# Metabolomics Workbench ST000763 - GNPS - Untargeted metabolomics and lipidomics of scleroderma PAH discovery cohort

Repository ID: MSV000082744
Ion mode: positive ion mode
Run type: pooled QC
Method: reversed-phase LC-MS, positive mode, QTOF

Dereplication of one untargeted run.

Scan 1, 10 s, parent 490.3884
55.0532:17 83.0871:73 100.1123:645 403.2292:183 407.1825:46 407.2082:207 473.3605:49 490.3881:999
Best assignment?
Ion formula C30H52NO4+; adduct and structure open.
Peaks: m/z 100.1123 C6H14N+; m/z 473.3605 C30H49O4+ (loss of NH3); m/z 490.3881 C30H52NO4+ (precursor)

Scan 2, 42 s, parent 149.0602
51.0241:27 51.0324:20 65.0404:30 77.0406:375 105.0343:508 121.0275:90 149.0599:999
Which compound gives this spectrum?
Tentative composition C9H9O2+. Possibly formed in the source.
Peaks: m/z 105.0343 C7H5O+ (loss of C2H4O); m/z 121.0275 C7H5O2+ (loss of C2H4); m/z 149.0599 C9H9O2+ (precursor)

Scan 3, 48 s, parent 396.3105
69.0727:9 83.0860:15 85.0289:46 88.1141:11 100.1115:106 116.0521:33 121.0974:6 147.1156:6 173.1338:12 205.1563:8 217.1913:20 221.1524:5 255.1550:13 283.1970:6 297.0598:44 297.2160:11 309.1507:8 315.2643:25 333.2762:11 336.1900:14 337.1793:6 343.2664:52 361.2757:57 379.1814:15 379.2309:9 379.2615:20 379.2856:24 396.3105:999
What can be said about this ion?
Ion formula C23H42NO4+; adduct and structure open.
Peaks: m/z 83.0860 C6H11+; m/z 85.0289 C4H5O2+; m/z 100.1115 C6H14N+; m/z 173.1338 C13H17+; m/z 221.1524 C14H21O2+ (loss of C9H21NO2); m/z 361.2757 C23H37O3+ (loss of H2O + NH3); m/z 379.2856 C23H39O4+ (loss of NH3); m/z 396.3105 C23H42NO4+ (precursor)

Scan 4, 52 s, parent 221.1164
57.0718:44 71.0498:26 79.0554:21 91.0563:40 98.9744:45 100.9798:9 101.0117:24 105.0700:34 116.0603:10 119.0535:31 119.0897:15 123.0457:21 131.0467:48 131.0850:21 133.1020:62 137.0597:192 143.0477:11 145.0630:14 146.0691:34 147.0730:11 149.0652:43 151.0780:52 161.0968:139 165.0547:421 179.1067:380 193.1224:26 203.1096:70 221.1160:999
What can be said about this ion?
Ion formula C13H17O3+; adduct and structure open.
Peaks: m/z 71.0498 C4H7O+ (loss of C9H10O2); m/z 105.0700 C8H9+ (loss of C5H8O3); m/z 131.0850 C10H11+ (loss of C3H6O3); m/z 133.1020 C10H13+ (loss of C3H4O3); m/z 137.0597 C8H9O2+ (loss of C5H8O); m/z 161.0968 C11H13O+ (loss of C2H4O2); m/z 165.0547 C9H9O3+ (loss of C4H8); m/z 179.1067 C11H15O2+ (loss of C2H2O); m/z 193.1224 C12H17O2+ (loss of CO); m/z 221.1160 C13H17O3+ (precursor)

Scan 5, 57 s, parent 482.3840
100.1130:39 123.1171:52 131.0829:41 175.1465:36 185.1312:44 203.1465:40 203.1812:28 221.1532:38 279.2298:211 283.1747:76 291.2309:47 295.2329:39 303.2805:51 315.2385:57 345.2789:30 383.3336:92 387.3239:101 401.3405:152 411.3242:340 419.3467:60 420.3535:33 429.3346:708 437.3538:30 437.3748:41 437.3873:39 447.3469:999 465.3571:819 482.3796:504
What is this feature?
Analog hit: cholestan-6-oxo-3,5-diol (LMST01010126) | CC(C)CCCC(C)C1CCC2C3CC(=O)C4(O)CC(O)CCC4(C)C3CCC12C | [M+NH4]+ | delta +46.0055 | +CH2O2. Ion C28H52NO5+, neutral C28H48O5. The link is tentative.
Peaks: m/z 383.3336 C27H43O+ (loss of CH9NO4); m/z 401.3405 C27H45O2+ (loss of CH7NO3); m/z 411.3242 C28H43O2+ (loss of H9NO3); m/z 429.3346 C28H45O3+ (loss of 2 H2O + NH3); m/z 447.3469 C28H47O4+ (loss of H2O + NH3); m/z 465.3571 C28H49O5+ (loss of NH3); m/z 482.3796 C28H52NO5+ (precursor)

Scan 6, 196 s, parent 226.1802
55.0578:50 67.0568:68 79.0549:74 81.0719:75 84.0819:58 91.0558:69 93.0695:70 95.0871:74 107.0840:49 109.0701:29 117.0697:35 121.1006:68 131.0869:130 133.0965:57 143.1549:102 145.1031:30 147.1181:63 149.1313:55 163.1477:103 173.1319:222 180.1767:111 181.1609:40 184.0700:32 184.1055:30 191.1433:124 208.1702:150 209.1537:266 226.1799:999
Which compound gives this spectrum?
Ion formula C13H24NO2+; adduct and structure open.
Peaks: m/z 79.0549 C6H7+ (loss of C7H17NO2); m/z 84.0819 C5H10N+ (loss of C8H14O2); m/z 93.0695 C7H9+ (loss of C6H15NO2); m/z 117.0697 C9H9+ (loss of C4H15NO2); m/z 121.1006 C9H13+ (loss of C4H11NO2); m/z 163.1477 C12H19+ (loss of CH5NO2); m/z 173.1319 C13H17+ (loss of 2 H2O + NH3); m/z 191.1433 C13H19O+ (loss of H2O + NH3); m/z 208.1702 C13H22NO+ (loss of H2O); m/z 209.1537 C13H21O2+ (loss of NH3); m/z 226.1799 C13H24NO2+ (precursor)

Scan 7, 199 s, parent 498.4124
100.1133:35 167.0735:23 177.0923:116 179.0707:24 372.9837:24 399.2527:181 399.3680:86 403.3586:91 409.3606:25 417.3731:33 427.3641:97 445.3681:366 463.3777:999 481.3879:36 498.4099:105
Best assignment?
C29H56NO5+; most likely C29H52O5 as [M+NH4]+. No structure assigned.
Peaks: m/z 177.0923 C11H13O2+; m/z 403.3586 C27H47O2+ (loss of C2H9NO3); m/z 445.3681 C29H49O3+ (loss of 2 H2O + NH3); m/z 463.3777 C29H51O4+ (loss of H2O + NH3); m/z 498.4099 C29H56NO5+ (precursor)

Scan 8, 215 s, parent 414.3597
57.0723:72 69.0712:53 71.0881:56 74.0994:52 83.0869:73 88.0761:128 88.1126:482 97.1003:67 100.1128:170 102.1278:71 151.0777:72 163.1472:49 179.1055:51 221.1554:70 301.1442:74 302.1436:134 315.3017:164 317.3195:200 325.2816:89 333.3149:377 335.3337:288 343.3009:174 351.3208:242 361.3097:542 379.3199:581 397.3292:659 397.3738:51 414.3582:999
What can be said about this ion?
Ion formula C24H48NO4+; adduct and structure open.
Peaks: m/z 97.1003 C7H13+; m/z 317.3195 C23H41+ (loss of CH7NO4); m/z 333.3149 C23H41O+ (loss of CH7NO3); m/z 343.3009 C24H39O+ (loss of H9NO3); m/z 361.3097 C24H41O2+ (loss of 2 H2O + NH3); m/z 379.3199 C24H43O3+ (loss of H2O + NH3); m/z 397.3292 C24H45O4+ (loss of NH3); m/z 414.3582 C24H48NO4+ (precursor)

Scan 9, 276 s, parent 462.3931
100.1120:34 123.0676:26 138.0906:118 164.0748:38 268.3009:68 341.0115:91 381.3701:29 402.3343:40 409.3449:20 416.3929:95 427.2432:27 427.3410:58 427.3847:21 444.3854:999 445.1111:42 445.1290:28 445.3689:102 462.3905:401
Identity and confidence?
Ion formula C29H52NO3+; adduct and structure open.
Peaks: m/z 138.0906 C8H12NO+; m/z 268.3009 C18H38N+ (loss of C11H14O3); m/z 444.3854 C29H50NO2+ (loss of H2O); m/z 445.3689 C29H49O3+ (loss of NH3); m/z 462.3905 C29H52NO3+ (precursor)

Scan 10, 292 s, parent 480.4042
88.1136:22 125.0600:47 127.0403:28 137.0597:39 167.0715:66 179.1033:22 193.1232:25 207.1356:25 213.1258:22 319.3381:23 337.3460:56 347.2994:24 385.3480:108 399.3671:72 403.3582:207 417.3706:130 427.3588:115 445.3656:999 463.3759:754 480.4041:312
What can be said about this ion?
Ion formula C29H54NO4+; adduct and structure open.
Peaks: m/z 125.0600 C7H9O2+; m/z 167.0715 C9H11O3+; m/z 337.3460 C23H45O+ (loss of C6H9NO3); m/z 385.3480 C27H45O+ (loss of C2H9NO3); m/z 403.3582 C27H47O2+ (loss of C2H7NO2); m/z 417.3706 C28H49O2+ (loss of CH5NO2); m/z 427.3588 C29H47O2+ (loss of 2 H2O + NH3); m/z 445.3656 C29H49O3+ (loss of H2O + NH3); m/z 463.3759 C29H51O4+ (loss of NH3); m/z 480.4041 C29H54NO4+ (precursor)

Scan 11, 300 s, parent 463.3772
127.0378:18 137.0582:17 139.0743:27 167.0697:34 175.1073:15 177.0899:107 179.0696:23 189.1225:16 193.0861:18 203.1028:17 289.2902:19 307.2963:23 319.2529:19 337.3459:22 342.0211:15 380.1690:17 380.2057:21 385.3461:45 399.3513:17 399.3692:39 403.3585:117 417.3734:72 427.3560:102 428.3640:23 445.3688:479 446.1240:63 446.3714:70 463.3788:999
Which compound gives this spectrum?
C29H51O4+; most likely C29H50O4 as [M+H]+. No structure assigned.
Chance of each structure for C29H50O4 [M+H]+: CC1=C(C)C(=O)C2(CCC(C)(O)CCCC(C)CCCC(C)CCCC(C)C)OC2(C)C1=O: 12%; Alpha-Tocospiro A, CC(=O)C1(O)C(C)=C(C)C(=O)C12CCC(C)(CCCC(C)CCCC(C)CCCC(C)C)O2: 11%; CC1=C(CCC(C)(O)CCCC(C)CCCC(C)CCCC(C)C)C(=O)C2(C)OC2(C)C1=O: 11%; CC(=O)C12OC(C)(CCCC(C)CCCC(C)CCCC(C)C)CCC1(O)C(=O)C(C)=C2C: 5%; CC1=C2CCC(C)(CCCC(C)CCCC(C)CCCC(C)C)OC23OC3(C)C(C)(O)C1=O: 3%; not listed: 58%
Peaks: m/z 167.0697 C9H11O3+; m/z 179.0696 C10H11O3+; m/z 337.3459 C23H45O+ (loss of C6H6O3); m/z 385.3461 C27H45O+ (loss of C2H6O3); m/z 403.3585 C27H47O2+ (loss of C2H4O2); m/z 417.3734 C28H49O2+ (loss of CH2O2); m/z 427.3560 C29H47O2+ (loss of 2 H2O); m/z 445.3688 C29H49O3+ (loss of H2O); m/z 463.3788 C29H51O4+ (precursor)

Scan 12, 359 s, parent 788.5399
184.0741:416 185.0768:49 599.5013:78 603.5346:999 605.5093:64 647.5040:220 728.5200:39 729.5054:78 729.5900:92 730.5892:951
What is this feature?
Fragments are those of a phosphatidylserine. Mass fits PS 36:2, C42H78NO10P, as [M+H]+.
Peaks: m/z 599.5013 C39H67O4+ (loss of C3H12NO6P); m/z 603.5346 C39H71O4+ (loss of C3H8NO6P); m/z 647.5040 C36H72O7P+ (loss of C6H7NO3); m/z 729.5054 C40H74O9P+ (loss of C2H5NO)

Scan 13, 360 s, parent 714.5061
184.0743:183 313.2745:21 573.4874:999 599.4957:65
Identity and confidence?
Ion formula C39H73NO8P+; adduct and structure open. Likely class: Glycerophospholipids.
Peaks: m/z 184.0743 C5H15NO4P+; m/z 573.4874 C37H65O4+ (loss of C2H8NO4P)

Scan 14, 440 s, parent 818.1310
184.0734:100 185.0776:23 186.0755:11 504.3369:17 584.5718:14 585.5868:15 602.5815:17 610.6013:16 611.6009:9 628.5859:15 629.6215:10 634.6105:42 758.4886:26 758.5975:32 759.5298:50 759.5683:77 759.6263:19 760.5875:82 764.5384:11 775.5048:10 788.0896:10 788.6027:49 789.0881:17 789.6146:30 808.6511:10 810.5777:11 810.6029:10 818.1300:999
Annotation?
Unassigned.

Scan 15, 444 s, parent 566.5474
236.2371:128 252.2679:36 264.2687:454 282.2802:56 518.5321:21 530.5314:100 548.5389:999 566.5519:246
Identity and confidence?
[M+H]+ of Cer 18:1;O2/18:0, C36H71NO3 (rule-based lipid annotation).
Peaks: m/z 236.2371 C16H30N+; m/z 264.2687 C18H34N+; m/z 282.2802 C18H36NO+; m/z 530.5314 C36H68NO+ (loss of 2 H2O); m/z 548.5389 C36H70NO2+ (loss of H2O); m/z 566.5519 C36H72NO3+ (precursor)

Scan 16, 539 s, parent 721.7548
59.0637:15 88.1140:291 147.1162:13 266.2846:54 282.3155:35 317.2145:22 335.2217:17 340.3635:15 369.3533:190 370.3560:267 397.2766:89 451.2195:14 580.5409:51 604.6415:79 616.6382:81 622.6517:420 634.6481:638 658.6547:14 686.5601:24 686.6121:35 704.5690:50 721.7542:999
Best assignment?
No annotation.

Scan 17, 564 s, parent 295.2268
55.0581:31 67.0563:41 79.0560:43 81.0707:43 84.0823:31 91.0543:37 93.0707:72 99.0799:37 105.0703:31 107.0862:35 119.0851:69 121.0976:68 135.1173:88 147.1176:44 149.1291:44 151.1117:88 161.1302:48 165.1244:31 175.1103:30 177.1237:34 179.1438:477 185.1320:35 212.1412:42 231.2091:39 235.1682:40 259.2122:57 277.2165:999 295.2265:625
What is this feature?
Ion formula C18H31O3+; adduct and structure open.
Peaks: m/z 81.0707 C6H9+; m/z 93.0707 C7H9+; m/z 119.0851 C9H11+ (loss of C9H20O3); m/z 135.1173 C10H15+ (loss of C8H16O3); m/z 147.1176 C11H15+ (loss of C7H16O3); m/z 151.1117 C10H15O+ (loss of C8H16O2); m/z 179.1438 C12H19O+ (loss of C6H12O2); m/z 277.2165 C18H29O2+ (loss of H2O); m/z 295.2265 C18H31O3+ (precursor)

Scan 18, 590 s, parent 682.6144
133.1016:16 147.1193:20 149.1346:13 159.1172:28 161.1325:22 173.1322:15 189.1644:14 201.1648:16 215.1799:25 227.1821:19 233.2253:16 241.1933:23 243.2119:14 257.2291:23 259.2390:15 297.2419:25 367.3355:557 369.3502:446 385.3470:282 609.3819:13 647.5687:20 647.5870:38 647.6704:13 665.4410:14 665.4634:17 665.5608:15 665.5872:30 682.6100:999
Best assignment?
Lipid CE 18:2;O (C45H76O3, [M+NH4]+); chains and positions are not fixed.
Peaks: m/z 159.1172 C12H15+; m/z 215.1799 C16H23+; m/z 297.2419 C18H33O3+; m/z 367.3355 C27H43+; m/z 369.3502 C27H45+; m/z 385.3470 C27H45O+; m/z 665.5872 C45H77O3+ (loss of NH3); m/z 682.6100 C45H80NO3+ (precursor)

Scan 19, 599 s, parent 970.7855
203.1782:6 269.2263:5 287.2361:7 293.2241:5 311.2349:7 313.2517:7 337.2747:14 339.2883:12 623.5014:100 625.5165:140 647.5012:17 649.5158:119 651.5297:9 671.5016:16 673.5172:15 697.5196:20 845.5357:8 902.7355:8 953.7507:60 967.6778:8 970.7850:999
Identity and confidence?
Ion formula C63H104NO6+; adduct and structure open. Likely class: Glycerolipids.
Peaks: m/z 287.2361 C20H31O+; m/z 313.2517 C22H33O+; m/z 337.2747 C21H37O3+; m/z 339.2883 C21H39O3+; m/z 623.5014 C41H67O4+; m/z 625.5165 C41H69O4+; m/z 647.5012 C43H67O4+; m/z 649.5158 C43H69O4+; m/z 671.5016 C45H67O4+; m/z 673.5172 C45H69O4+; m/z 697.5196 C47H69O4+; m/z 902.7355 C62H96NO3+ (loss of CH8O3); m/z 970.7850 C63H104NO6+ (precursor)

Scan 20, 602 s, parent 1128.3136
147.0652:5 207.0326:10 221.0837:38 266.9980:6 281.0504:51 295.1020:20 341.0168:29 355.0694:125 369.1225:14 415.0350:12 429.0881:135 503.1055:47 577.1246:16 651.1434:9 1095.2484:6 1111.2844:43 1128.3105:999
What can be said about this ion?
Unknown.

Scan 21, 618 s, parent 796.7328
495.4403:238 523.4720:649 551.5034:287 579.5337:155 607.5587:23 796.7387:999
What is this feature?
C49H98NO6+; most likely C49H94O6 as [M+NH4]+. No structure assigned. Likely class: Glycerolipids.
Peaks: m/z 495.4403 C31H59O4+; m/z 523.4720 C33H63O4+; m/z 551.5034 C35H67O4+; m/z 579.5337 C37H71O4+; m/z 796.7387 C49H98NO6+ (precursor)

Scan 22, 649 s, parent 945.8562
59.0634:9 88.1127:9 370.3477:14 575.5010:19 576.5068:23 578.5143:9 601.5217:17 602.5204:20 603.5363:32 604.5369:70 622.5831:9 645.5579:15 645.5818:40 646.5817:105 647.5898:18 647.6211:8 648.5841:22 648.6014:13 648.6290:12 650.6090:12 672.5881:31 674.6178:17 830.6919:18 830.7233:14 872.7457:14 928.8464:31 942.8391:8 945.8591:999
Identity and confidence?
Ion formula C59H113N2O6+; adduct and structure open. Another ion of the same compound would help confirm this.
Peaks: m/z 88.1127 C5H14N+; m/z 370.3477 C26H44N+; m/z 578.5143 C36H68NO4+; m/z 601.5217 C39H69O4+; m/z 603.5363 C39H71O4+; m/z 645.5579 C40H73N2O4+; m/z 646.5817 C41H76NO4+; m/z 647.5898 C37H79N2O6+; m/z 648.6290 C42H82NO3+; m/z 650.6090 C41H80NO4+; m/z 830.7233 C52H96NO6+ (loss of C7H17N); m/z 945.8591 C59H113N2O6+ (precursor)

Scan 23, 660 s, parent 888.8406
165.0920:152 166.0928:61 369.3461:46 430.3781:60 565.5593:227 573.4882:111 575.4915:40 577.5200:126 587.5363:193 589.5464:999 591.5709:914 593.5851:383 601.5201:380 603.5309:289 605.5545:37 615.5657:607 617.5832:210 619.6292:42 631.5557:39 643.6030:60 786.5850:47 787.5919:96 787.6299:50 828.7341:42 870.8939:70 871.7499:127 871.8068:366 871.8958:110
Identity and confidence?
Ion formula C57H110NO5+; adduct and structure open. Likely class: Glycerolipids.
Peaks: m/z 165.0920 C10H13O2+; m/z 565.5593 C37H73O3+; m/z 577.5200 C37H69O4+; m/z 589.5464 C38H71NO3+•; m/z 591.5709 C39H75O3+; m/z 593.5851 C39H77O3+; m/z 643.6030 C43H79O3+; m/z 871.8068 C57H107O5+ (loss of NH3)

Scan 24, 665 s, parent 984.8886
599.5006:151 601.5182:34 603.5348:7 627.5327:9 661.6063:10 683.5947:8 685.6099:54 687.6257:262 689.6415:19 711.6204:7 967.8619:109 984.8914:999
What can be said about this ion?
Ion formula C63H118NO6+; adduct and structure open. Likely class: Glycerolipids.
Peaks: m/z 599.5006 C39H67O4+; m/z 601.5182 C39H69O4+; m/z 685.6099 C45H81O4+; m/z 687.6257 C45H83O4+; m/z 689.6415 C45H85O4+; m/z 984.8914 C63H118NO6+ (precursor)

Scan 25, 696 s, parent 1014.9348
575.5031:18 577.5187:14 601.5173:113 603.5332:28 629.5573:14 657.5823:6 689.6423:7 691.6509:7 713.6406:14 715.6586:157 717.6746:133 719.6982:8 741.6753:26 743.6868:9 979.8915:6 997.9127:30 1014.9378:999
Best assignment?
Tentative composition C65H124NO6+.
Peaks: m/z 575.5031 C37H67O4+; m/z 577.5187 C37H69O4+; m/z 601.5173 C39H69O4+; m/z 603.5332 C39H71O4+; m/z 689.6423 C45H85O4+; m/z 713.6406 C47H85O4+; m/z 715.6586 C47H87O4+; m/z 717.6746 C47H89O4+; m/z 741.6753 C49H89O4+; m/z 997.9127 C65H121O6+ (loss of NH3); m/z 1014.9378 C65H124NO6+ (precursor)
